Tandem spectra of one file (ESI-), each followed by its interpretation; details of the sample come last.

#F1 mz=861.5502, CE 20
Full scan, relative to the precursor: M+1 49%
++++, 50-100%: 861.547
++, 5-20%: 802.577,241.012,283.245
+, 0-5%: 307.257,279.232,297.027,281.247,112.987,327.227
Fragments: 281.247 C18H33O2-, 279.232 C18H31O2-. [M-H]- of PI 18:1_18:1, C45H83O13P (rule-based lipid annotation). It comes off at 12.8 min.

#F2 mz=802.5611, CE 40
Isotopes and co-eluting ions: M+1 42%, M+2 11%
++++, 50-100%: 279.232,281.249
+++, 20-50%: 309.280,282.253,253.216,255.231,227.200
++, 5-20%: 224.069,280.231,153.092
[M+HCOO]- of PC 34:2, C42H80NO8P (rule-based lipid annotation). It comes off at 12.9 min.

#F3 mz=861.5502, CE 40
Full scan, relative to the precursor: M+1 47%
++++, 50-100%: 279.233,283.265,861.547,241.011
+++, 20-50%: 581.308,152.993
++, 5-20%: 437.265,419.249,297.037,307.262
Main product ions: 581.308 C27H50O11P-, 437.265 C21H42O7P-, 279.233 C18H31O2-, 241.011 C6H10O8P-. phosphatidylinositol; PI 18:0_18:2; C45H83O13P; [M-H]-. It comes off at 13.0 min.

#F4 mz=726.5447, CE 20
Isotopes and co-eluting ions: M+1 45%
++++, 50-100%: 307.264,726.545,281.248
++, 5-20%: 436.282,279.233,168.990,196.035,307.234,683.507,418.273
Fragment formulas: 436.282 C21H43NO6P-, 307.264 C20H35O2-, 281.248 C18H33O2-, 279.233 C18H31O2-. Ion C41H77NO7P-, likely [M-H]- of C41H78NO7P; structure open. It comes off at 14.1 min.

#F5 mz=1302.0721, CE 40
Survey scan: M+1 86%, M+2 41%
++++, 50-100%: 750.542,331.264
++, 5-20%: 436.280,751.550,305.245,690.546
Not annotated. It comes off at 13.5 min.

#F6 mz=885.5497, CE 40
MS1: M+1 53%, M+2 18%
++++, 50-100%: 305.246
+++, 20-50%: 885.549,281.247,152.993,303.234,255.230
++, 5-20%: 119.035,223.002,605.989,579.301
Fragments: 281.247 C18H33O2-, 119.035 C4H7O4-. Lipid: PI 18:1_20:3 (C47H83O13P, [M-H]-). It comes off at 12.2 min.

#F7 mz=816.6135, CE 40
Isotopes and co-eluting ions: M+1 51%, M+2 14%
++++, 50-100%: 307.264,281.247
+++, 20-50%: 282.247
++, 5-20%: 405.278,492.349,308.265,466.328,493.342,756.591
Fragments: 466.328 C23H49NO6P-, 405.278 C28H37O2-, 307.264 C20H35O2-, 281.247 C18H33O2-. Ion C45H87NO9P-, likely [M+HCOO]- of C44H86NO7P; structure open. Likely class: Glycerophospholipids. It comes off at 14.2 min.

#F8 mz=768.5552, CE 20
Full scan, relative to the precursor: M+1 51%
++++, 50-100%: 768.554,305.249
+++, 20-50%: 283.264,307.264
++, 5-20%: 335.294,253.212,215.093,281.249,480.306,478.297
Fragments: 307.264 C20H35O2-, 305.249 C20H33O2-. Ion C43H79NO8P-, likely [M-H]- of C43H80NO8P; structure open. It comes off at 13.7 min.

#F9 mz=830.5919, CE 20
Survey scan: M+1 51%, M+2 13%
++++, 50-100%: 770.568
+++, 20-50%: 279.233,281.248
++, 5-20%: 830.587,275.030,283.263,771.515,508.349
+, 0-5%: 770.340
Lipid: PC 18:1_18:1 (C44H84NO8P, [M+HCOO]-). It comes off at 13.9 min.

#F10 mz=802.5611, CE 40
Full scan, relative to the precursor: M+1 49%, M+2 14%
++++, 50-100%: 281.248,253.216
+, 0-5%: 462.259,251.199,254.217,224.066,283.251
Main product ions: 281.248 C18H33O2-, 253.216 C16H29O2-. Ion C43H81NO10P-, likely [M+HCOO]- of C42H80NO8P; structure open. It comes off at 12.3 min.

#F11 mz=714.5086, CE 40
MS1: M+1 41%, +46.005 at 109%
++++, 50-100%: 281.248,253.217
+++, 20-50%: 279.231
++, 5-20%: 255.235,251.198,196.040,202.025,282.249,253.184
Assigned ions: 281.248 C18H33O2-, 253.217 C16H29O2-. Ion C39H73NO8P-, likely [M-H]- of C39H74NO8P; structure open. It comes off at 12.7 min.

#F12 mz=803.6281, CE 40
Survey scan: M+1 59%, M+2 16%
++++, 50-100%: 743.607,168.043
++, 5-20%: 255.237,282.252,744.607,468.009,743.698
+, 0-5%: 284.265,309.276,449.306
Peaks explained: 743.607 C42H84N2O6P-, 168.043 C4H11NO4P-. Lipid: SM 38:1;O2 (C43H87N2O6P, [M+HCOO]-). Sum composition; the individual chains are not resolved. It comes off at 14.3 min.

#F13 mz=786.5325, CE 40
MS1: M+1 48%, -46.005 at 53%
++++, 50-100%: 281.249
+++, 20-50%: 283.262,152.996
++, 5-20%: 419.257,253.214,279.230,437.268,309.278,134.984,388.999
Fragments: 309.278 C20H37O2-, 281.249 C18H33O2-, 152.996 C3H6O5P-, 134.984 C3H4O4P-. The ion is C42H77NO10P-. It comes off at 13.0 min.

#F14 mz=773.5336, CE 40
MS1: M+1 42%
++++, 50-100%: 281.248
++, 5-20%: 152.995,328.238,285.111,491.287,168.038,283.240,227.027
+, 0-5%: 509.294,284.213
Fragment formulas: 281.248 C18H33O2-, 152.995 C3H6O5P-. PG 18:1_18:1, C42H79O10P, [M-H]-; phosphatidylglycerol (or its isomer BMP) by its class-specific fragments. Chain lengths come from the fragments; sn-positions and double-bond positions are open. It comes off at 12.6 min.

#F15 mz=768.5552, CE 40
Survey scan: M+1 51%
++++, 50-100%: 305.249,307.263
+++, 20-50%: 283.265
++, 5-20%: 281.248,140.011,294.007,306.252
Fragment formulas: 307.263 C20H35O2-, 305.249 C20H33O2-. Level 3: PE 18:1_20:2 | C43H80NO8P | [M-H]-. It comes off at 13.7 min.

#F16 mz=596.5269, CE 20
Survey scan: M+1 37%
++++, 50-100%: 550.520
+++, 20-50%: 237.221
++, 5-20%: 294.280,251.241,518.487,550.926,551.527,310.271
Peaks explained: 550.520 C35H68NO3-, 237.221 C16H29O-. The ion is C36H70NO5-. It comes off at 13.8 min.

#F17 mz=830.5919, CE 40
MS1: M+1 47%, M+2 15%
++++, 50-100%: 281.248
Ion C45H85NO10P-, likely [M+HCOO]- of C44H84NO8P; structure open. It comes off at 13.3 min.

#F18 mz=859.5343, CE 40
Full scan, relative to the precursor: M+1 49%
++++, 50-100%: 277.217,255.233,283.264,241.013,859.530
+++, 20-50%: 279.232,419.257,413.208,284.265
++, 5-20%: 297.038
Fragment formulas: 277.217 C18H29O2-, 255.233 C16H31O2-. Ion C45H80O13P-, likely [M-H]- of C45H81O13P; structure open. It comes off at 12.4 min.

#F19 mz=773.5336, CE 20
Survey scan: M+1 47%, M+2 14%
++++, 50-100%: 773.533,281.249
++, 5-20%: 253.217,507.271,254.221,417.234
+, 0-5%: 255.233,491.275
Main product ions: 507.271 C24H44O9P-, 253.217 C16H29O2-. phosphatidylglycerol (or its isomer BMP); PG 18:1_18:1; C42H79O10P; [M-H]-. It comes off at 12.3 min.

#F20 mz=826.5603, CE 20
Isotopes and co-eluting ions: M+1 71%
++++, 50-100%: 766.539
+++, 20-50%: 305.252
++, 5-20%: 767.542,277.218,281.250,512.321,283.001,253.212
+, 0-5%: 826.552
Peaks explained: 766.539 C43H77NO8P-, 283.001 C11H8O7P-. Ion C45H81NO10P-, likely [M+CH3COO]- of C43H78NO8P; structure open. It comes off at 12.1 min.

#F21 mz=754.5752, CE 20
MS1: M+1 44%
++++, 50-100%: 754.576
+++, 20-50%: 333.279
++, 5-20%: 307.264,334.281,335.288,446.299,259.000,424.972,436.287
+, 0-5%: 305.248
Fragments: 333.279 C22H37O2-, 307.264 C20H35O2-, 305.248 C20H33O2-, 259.000 C9H8O7P-. Ion C43H81NO7P-, likely [M-H]- of C43H82NO7P; structure open. It comes off at 14.3 min.

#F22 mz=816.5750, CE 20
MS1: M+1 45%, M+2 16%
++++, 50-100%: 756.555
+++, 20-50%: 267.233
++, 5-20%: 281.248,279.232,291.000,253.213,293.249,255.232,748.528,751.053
Fragments: 756.555 C42H79NO8P-, 281.248 C18H33O2-, 279.232 C18H31O2-. Lipid: PC 35:2 (C43H82NO8P, [M+HCOO]-). It comes off at 13.2 min.

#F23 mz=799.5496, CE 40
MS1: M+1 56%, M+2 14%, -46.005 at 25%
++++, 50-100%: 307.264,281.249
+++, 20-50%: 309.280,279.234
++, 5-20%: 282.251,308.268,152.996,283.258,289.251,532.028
Level 3: PG 38:3 | C44H81O10P | [M-H]-. It comes off at 12.5 min.

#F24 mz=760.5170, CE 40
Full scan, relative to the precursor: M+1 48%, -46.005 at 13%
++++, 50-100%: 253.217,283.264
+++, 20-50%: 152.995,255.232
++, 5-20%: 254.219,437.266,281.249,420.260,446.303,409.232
Main product ions: 283.264 C18H35O2-, 253.217 C16H29O2-, 152.995 C3H6O5P-. The ion is C40H75NO10P-. It comes off at 12.9 min.

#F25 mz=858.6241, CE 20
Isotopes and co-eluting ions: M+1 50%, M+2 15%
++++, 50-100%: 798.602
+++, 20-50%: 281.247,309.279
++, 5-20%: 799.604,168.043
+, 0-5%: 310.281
Main product ions: 798.602 C45H85NO8P-, 309.279 C20H37O2-, 281.247 C18H33O2-, 168.043 C4H11NO4P-. Head-group and chain ions give phosphatidylcholine: PC 18:1_20:1, C46H88NO8P, [M+HCOO]-. It comes off at 14.2 min.

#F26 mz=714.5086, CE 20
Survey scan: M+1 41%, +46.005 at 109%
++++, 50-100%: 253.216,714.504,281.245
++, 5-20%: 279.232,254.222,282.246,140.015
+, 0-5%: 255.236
Main product ions: 279.232 C18H31O2-, 253.216 C16H29O2-. Ion C39H73NO8P-, likely [M-H]- of C39H74NO8P; structure open. Likely class: Glycerophospholipids. It comes off at 12.7 min.

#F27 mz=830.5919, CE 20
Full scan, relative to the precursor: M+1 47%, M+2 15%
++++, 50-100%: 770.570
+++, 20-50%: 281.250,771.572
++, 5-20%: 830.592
Ion C45H85NO10P-, likely [M+HCOO]- of C44H84NO8P; structure open. Likely class: Glycerophospholipids. It comes off at 13.3 min.

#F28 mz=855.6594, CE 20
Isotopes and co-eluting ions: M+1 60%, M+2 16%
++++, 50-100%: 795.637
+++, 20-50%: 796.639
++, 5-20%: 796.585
Peaks explained: 796.585 C45H83NO8P-, 795.637 C46H88N2O6P-. Lipid SM 42:3;O2 (C47H91N2O6P, [M+HCOO]-); chains and positions are not fixed. It comes off at 14.3 min.

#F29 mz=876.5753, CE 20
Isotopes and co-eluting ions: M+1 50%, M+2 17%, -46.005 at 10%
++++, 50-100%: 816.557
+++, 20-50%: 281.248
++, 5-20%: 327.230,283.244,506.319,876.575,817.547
Fragments: 327.230 C15H36O5P-, 281.248 C18H33O2-. Level 3: PC 18:1_22:6 | C48H82NO8P | [M+HCOO]-. It comes off at 12.2 min.

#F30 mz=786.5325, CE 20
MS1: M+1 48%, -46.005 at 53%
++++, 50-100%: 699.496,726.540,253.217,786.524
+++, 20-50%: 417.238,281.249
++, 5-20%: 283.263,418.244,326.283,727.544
Fragment formulas: 699.496 C39H72O8P-, 417.238 C21H38O6P-, 253.217 C16H29O2-. Level 3: PS 18:1_18:1 | C42H78NO10P | [M-H]-. Double-bond positions are not determined. It comes off at 13.0 min.

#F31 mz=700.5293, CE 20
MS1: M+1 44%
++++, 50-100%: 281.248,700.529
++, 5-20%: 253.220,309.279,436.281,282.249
Peaks explained: 436.281 C21H43NO6P-, 309.279 C20H37O2-, 281.248 C18H33O2-. Ion C39H75NO7P-, likely [M-H]- of C39H76NO7P; structure open. It comes off at 14.0 min.

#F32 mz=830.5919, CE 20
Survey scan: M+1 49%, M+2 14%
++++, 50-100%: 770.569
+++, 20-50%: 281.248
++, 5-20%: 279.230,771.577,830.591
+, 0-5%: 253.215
Main product ions: 770.569 C43H81NO8P-, 281.248 C18H33O2-. Fragments are those of a phosphatidylcholine. Mass fits PC 18:1_18:1, C44H84NO8P, as [M+HCOO]-. It comes off at 13.7 min.

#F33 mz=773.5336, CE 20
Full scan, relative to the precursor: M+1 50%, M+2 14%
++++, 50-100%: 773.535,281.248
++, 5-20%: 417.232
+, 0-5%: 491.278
Peaks explained: 491.278 C24H44O8P-, 281.248 C18H33O2-. Ion C42H78O10P-, likely [M-H]- of C42H79O10P; structure open. Likely class: Glycerophospholipids. It comes off at 12.1 min.

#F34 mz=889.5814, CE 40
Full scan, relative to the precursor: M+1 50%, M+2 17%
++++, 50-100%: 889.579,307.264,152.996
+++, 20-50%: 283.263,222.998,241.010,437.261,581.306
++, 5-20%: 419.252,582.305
Fragment formulas: 307.264 C20H35O2-, 152.996 C3H6O5P-. Ion C47H86O13P-, likely [M-H]- of C47H87O13P; structure open. It comes off at 13.7 min.

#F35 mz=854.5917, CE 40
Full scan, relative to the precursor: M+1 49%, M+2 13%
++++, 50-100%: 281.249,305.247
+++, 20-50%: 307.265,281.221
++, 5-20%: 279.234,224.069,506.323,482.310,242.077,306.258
Main product ions: 506.323 C25H49NO7P-, 482.310 C26H44NO7-, 305.247 C20H33O2-, 224.069 C7H15NO5P-. phosphatidylcholine; PC 18:1_20:3; C46H84NO8P; [M+HCOO]-. It comes off at 12.8 min.

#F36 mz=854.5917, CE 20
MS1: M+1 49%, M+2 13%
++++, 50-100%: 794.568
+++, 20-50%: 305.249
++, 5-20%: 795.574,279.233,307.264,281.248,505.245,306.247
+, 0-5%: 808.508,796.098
Peaks explained: 794.568 C45H81NO8P-, 307.264 C20H35O2-, 281.248 C18H33O2-. Ion C47H85NO10P-, likely [M+HCOO]- of C46H84NO8P; structure open. Likely class: Glycerophospholipids. It comes off at 12.8 min.

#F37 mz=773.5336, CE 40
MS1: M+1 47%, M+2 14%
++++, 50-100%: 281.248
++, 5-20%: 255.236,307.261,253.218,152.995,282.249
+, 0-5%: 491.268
Peaks explained: 281.248 C18H33O2-, 152.995 C3H6O5P-. Fragments are those of a phosphatidylglycerol (or its isomer BMP). Mass fits PG 18:1_18:1, C42H79O10P, as [M-H]-. It comes off at 12.3 min.

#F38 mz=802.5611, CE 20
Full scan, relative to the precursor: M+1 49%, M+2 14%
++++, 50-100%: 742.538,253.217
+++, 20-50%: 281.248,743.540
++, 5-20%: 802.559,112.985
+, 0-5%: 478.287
Fragment formulas: 742.538 C41H77NO8P-, 281.248 C18H33O2-, 253.217 C16H29O2-. [M+HCOO]- of PC 16:1_18:1, C42H80NO8P (rule-based lipid annotation). It comes off at 12.3 min.

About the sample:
MS platform: Agilent 6560 Ion Mobility
Preparation in this study: Cell lysis, methanol protein precipitation, MTBE liquid-liquid extraction with SPLASH LIPIDOMIX; hydrophobic phase analysed by reversed-phase LC-MS (Hypersil GOLD aQ) on Agilent 6560 ion mobility, negative mode.
Run type: pooled QC
Method: negative mode, DDA, reversed phase lipidomics
Sample: material: Kidney; chromatography: Reversed phase; Thermo Hypersil GOLD aQ (100 x 2.1mm,1.9um)
Study: Hypertonic stress promotes intracellular lipid accumulation via glutamine anaplerosis
